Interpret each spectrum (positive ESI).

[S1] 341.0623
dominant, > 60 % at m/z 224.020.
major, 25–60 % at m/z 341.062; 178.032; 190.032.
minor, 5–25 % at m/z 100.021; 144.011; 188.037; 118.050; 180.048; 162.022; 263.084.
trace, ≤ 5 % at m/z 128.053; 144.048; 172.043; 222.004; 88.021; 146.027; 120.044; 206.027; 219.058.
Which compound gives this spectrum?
Ion C14H17N2O4S2+, likely [M+H]+ of C14H16N2O4S2; structure open. Estimated probability 0.99. RT 195 s.
Assigned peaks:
  100.021 = C4H6NS+
  118.050 = C4H8NO3+
  144.011 = C5H6NO2S+ loss of C9H11NO2S
  162.022 = C5H8NO3S+ loss of C9H9NOS
  178.032 = C9H8NOS+ loss of C5H9NO3S
  180.048 = C9H10NOS+ loss of C5H7NO3S
  188.037 = C7H10NO3S+ loss of C7H7NOS
  190.032 = C10H8NOS+ loss of C4H9NO3S
  224.020 = C10H10NOS2+ loss of C4H7NO3
  263.084 = C13H15N2O2S+ loss of CH2O2S
  341.062 = C14H17N2O4S2+ (precursor)

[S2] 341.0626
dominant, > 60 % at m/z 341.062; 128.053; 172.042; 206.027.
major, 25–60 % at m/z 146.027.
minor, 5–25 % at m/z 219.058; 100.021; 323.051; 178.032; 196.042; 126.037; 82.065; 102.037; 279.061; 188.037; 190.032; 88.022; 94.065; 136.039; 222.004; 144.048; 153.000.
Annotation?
Ion C14H17N2O4S2+, likely [M+H]+ of C14H16N2O4S2; structure open. Estimated probability 0.99. RT 200 s.
Assigned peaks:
  82.065 = C5H8N+
  88.022 = C3H6NS+
  94.065 = C6H8N+
  100.021 = C4H6NS+
  102.037 = C4H8NS+
  126.037 = C6H8NS+
  128.053 = C6H10NS+
  136.039 = C7H6NO2+
  144.048 = C6H10NOS+ loss of C8H7NO3S
  146.027 = C5H8NO2S+ loss of C9H9NO2S
  153.000 = C7H5O2S+ loss of C7H12N2O2S
  172.042 = C7H10NO2S+ loss of C7H7NO2S
  178.032 = C9H8NOS+ loss of C5H9NO3S
  188.037 = C7H10NO3S+ loss of C7H7NOS
  190.032 = C10H8NOS+ loss of C4H9NO3S
  196.042 = C9H10NO2S+ loss of C5H7NO2S
  206.027 = C10H8NO2S+ loss of C4H9NO2S
  219.058 = C11H11N2OS+ loss of C3H6O3S
  222.004 = C10H8NOS2+ loss of C4H9NO3
  279.061 = C13H15N2OS2+ loss of CH2O3
  323.051 = C14H15N2O3S2+ loss of H2O
  341.062 = C14H17N2O4S2+ (precursor)

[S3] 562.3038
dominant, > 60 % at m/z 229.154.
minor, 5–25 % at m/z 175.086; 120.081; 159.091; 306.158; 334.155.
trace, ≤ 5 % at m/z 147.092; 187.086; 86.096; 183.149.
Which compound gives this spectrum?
Ion C31H40N5O5+, likely [M+H]+ of C31H39N5O5; structure open. Estimated probability 1.00. RT 203 s.
Assigned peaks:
  120.081 = C8H10N+
  147.092 = C9H11N2+
  159.091 = C10H11N2+
  175.086 = C10H11N2O+
  229.154 = C11H21N2O3+
  334.155 = C20H20N3O2+

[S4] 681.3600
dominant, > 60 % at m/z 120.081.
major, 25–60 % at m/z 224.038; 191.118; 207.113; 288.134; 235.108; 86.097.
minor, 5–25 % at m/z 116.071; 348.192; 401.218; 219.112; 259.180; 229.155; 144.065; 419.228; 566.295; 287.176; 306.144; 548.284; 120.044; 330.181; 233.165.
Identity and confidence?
Ion C35H49N6O8+, likely [M+H]+ of C35H48N6O8; structure open. Estimated probability 0.99. RT 201 s.
Assigned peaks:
  86.097 = C5H12N+
  116.071 = C5H10NO2+
  120.044 = C7H6NO+
  120.081 = C8H10N+
  144.065 = C6H10NO3+
  191.118 = C11H15N2O+
  207.113 = C11H15N2O2+
  219.112 = C12H15N2O2+
  229.155 = C11H21N2O3+
  233.165 = C14H21N2O+
  235.108 = C12H15N2O3+
  259.180 = C16H23N2O+
  287.176 = C17H23N2O2+
  288.134 = C15H18N3O3+
  306.144 = C15H20N3O4+
  330.181 = C18H24N3O3+
  348.192 = C18H26N3O4+
  419.228 = C21H31N4O5+
  566.295 = C30H40N5O6+ loss of C5H9NO2

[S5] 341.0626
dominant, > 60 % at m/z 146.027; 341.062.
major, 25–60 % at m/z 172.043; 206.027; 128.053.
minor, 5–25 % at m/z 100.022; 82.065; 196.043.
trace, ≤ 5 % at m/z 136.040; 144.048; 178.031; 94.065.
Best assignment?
Ion C14H17N2O4S2+, likely [M+H]+ of C14H16N2O4S2; structure open. Likely class: Carboxylic acids and derivatives. Estimated probability 0.99. RT 189 s.
Assigned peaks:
  82.065 = C5H8N+
  100.022 = C4H6NS+
  128.053 = C6H10NS+
  146.027 = C5H8NO2S+ loss of C9H9NO2S
  172.043 = C7H10NO2S+ loss of C7H7NO2S
  196.043 = C9H10NO2S+ loss of C5H7NO2S
  206.027 = C10H8NO2S+ loss of C4H9NO2S
  341.062 = C14H17N2O4S2+ (precursor)

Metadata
Species: Pseudomonas
Mass spectrometer: Q Exactive
Preparation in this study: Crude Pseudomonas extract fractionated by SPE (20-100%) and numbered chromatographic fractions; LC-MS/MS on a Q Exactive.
Fraction: 2
Study: Fractions Pseudomonas
Accession: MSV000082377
